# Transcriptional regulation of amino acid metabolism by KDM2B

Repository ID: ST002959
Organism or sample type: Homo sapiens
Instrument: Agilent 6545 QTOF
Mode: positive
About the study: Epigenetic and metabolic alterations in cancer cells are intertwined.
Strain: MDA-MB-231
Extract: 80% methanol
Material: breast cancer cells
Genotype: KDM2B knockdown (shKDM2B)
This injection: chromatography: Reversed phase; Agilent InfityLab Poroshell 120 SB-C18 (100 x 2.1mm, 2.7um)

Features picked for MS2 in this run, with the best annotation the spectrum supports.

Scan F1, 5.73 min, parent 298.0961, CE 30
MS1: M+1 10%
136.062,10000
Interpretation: Best structure, with high confidence: 5'-methylthioadenosine, CSCC1OC(n2cnc3c(N)ncnc32)C(O)C1O (C11H15N5O3S, [M+H]+). Estimated probability 0.95.
Candidates for C11H15N5O3S [M+H]+, with the chance of each: 5'-methylthioadenosine, CSCC1OC(n2cnc3c(N)ncnc32)C(O)C1O: 95%; not listed: 5%

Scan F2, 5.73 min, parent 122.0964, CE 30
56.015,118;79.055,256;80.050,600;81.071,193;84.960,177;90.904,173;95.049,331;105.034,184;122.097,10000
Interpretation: The ion is C8H12N+. Estimated probability 0.99.

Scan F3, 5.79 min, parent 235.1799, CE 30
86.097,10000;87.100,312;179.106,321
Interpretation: Likely formula C14H22N2O ([M+H]+, ion C14H23N2O+). Estimated probability 0.99.

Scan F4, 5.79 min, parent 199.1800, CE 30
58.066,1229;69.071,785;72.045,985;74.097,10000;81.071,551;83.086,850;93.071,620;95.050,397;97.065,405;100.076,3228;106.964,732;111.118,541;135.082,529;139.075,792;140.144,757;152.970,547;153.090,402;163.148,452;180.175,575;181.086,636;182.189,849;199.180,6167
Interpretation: Likely formula C11H22N2O ([M+H]+, ion C11H23N2O+). Estimated probability 0.92.
Candidates for C11H22N2O [M+H]+, with the chance of each: 3-cyclohexyl-1,1-diethylurea, CCN(CC)C(=O)NC1CCCCC1: 16%; not listed: 84%

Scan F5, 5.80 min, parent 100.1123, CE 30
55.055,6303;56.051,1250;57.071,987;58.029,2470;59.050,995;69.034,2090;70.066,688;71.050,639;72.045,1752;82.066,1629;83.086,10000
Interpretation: Likely formula C6H13N ([M+H]+, ion C6H14N+). Estimated probability 0.94.
Candidates for C6H13N [M+H]+, with the chance of each: Cyclohexylamine, NC1CCCCC1: 27%; not listed: 73%

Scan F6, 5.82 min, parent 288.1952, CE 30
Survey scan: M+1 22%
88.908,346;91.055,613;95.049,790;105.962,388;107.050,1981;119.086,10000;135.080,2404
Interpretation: Likely formula C18H22O2 ([M+NH4]+, ion C18H26NO2+). Likely class: Benzene and substituted derivatives. Estimated probability 0.98.
Candidates for C18H22O2 [M+NH4]+, with the chance of each: Dicumyl peroxide, CC(C)(OOC(C)(C)c1ccccc1)c1ccccc1: 10%; not listed: 90%

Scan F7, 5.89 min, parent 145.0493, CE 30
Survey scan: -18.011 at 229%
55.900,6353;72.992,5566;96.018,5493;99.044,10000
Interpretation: The ion is C6H9O4+. Estimated probability 1.00.

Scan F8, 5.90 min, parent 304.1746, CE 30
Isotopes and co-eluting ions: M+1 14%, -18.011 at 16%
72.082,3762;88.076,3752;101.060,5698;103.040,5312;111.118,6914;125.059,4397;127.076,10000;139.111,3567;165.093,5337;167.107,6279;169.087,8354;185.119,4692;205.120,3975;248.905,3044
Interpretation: The ion is C14H26NO6+. Estimated probability 0.99.

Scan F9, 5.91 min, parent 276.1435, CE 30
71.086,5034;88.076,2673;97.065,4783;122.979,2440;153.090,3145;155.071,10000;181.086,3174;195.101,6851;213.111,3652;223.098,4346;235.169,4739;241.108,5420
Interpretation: The ion is C12H22NO6+. Estimated probability 0.99.

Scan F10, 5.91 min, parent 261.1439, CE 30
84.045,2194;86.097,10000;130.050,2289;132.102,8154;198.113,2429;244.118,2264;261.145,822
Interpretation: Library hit: gamma-Glutamylleucine; C11H20N2O5; [M+H]+; CC(C)CC(NC(=O)CCC(N)C(=O)O)C(=O)O. Isomers are not excluded.

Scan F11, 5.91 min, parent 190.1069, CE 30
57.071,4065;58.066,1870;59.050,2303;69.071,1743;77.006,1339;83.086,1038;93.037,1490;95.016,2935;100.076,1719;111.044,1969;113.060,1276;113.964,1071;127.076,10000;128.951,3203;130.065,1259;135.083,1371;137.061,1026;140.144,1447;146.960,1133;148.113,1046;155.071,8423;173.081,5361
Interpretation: Likely formula C8H12O4 ([M+NH4]+, ion C8H16NO4+). Estimated probability 0.94.

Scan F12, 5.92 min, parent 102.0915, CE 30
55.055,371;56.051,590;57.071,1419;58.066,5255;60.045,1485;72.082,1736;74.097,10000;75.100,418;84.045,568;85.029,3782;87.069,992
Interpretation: The ion is C5H12NO+. Estimated probability 0.93.

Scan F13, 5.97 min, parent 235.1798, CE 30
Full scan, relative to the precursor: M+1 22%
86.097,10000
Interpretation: Likely formula C14H22N2O ([M+H]+, ion C14H23N2O+). Estimated probability 0.99.

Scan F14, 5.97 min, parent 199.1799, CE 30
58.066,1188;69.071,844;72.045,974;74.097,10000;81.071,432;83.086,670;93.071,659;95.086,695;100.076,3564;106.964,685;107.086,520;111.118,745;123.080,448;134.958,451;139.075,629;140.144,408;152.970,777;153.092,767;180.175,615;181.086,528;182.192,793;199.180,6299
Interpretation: Likely formula C11H22N2O ([M+H]+, ion C11H23N2O+). Likely class: Organic carbonic acids and derivatives. Estimated probability 0.91.
Candidates for C11H22N2O [M+H]+, with the chance of each: 3-cyclohexyl-1,1-diethylurea, CCN(CC)C(=O)NC1CCCCC1: 16%; not listed: 84%

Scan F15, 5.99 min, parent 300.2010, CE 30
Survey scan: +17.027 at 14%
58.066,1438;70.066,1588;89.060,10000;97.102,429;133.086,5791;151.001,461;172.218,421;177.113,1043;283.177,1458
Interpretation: Best structure, with high confidence: Hexaethylene glycol, OCCOCCOCCOCCOCCOCCO (C12H26O7, [M+NH4]+). Estimated probability 0.91.
Candidates for C12H26O7 [M+NH4]+, with the chance of each: Hexaethylene glycol, OCCOCCOCCOCCOCCOCCO: 91%; not listed: 9%

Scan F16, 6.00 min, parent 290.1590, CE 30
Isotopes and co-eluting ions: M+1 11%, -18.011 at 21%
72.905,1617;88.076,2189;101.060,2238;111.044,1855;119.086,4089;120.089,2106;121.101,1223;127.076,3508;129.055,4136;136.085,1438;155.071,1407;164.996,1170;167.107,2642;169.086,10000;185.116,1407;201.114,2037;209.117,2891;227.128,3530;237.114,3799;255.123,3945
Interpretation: The ion is C13H24NO6+. Estimated probability 0.98.

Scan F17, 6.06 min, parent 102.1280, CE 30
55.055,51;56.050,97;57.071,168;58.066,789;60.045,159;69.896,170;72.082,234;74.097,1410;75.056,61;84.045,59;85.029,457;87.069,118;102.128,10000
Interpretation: Likely formula C6H15N ([M+H]+, ion C6H16N+). Estimated probability 0.96.
Candidates for C6H15N [M+H]+, with the chance of each: Triethylamine, CCN(CC)CC: 51%; hexylamine, CCCCCCN: 5%; not listed: 44%

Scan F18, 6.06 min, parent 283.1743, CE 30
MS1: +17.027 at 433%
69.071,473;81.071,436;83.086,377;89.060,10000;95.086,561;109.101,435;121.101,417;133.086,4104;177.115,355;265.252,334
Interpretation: Best structure, with high confidence: Hexaethylene glycol, OCCOCCOCCOCCOCCOCCO (C12H26O7, [M+H]+). Likely class: Organooxygen compounds. Estimated probability 0.92.
Candidates for C12H26O7 [M+H]+, with the chance of each: Hexaethylene glycol, OCCOCCOCCOCCOCCOCCO: 92%; not listed: 8%

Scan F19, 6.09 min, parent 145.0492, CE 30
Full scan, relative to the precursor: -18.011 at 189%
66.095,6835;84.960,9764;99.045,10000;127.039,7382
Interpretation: The ion is C6H9O4+. Estimated probability 1.00.

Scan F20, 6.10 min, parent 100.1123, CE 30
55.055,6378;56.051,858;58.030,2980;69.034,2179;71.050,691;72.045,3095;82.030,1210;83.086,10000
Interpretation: The ion is C6H14N+. Estimated probability 0.97.

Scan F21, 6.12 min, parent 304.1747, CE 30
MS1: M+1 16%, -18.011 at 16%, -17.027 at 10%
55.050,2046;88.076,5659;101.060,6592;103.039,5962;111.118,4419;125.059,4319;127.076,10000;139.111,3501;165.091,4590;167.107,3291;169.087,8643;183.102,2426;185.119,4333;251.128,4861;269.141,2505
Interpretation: The ion is C14H26NO6+. Estimated probability 0.99.

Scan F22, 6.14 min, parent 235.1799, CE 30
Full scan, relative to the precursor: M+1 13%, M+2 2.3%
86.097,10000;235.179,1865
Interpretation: Likely formula C14H22N2O ([M+H]+, ion C14H23N2O+). Estimated probability 0.99.

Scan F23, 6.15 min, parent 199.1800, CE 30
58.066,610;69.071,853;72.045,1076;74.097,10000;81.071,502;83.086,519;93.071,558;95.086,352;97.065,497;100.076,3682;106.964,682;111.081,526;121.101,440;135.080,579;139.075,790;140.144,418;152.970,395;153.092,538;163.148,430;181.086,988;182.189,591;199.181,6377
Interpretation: Likely formula C11H22N2O ([M+H]+, ion C11H23N2O+). Estimated probability 0.92.
Candidates for C11H22N2O [M+H]+, with the chance of each: 3-cyclohexyl-1,1-diethylurea, CCN(CC)C(=O)NC1CCCCC1: 42%; 3-(cyclopentylmethyl)-1,1-diethylurea, CCN(CC)C(=O)NCC1CCCC1: 6%; not listed: 52%

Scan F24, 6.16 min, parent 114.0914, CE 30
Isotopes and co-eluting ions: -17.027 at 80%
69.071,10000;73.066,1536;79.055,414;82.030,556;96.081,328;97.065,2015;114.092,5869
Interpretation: The ion is C6H12NO+. Estimated probability 0.96.

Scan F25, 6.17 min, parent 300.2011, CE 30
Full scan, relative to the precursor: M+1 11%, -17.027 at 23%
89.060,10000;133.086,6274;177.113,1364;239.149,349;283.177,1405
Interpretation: Best structure, with high confidence: Hexaethylene glycol, OCCOCCOCCOCCOCCOCCO (C12H26O7, [M+NH4]+). Estimated probability 0.94.
Candidates for C12H26O7 [M+NH4]+, with the chance of each: Hexaethylene glycol, OCCOCCOCCOCCOCCOCCO: 94%; not listed: 6%
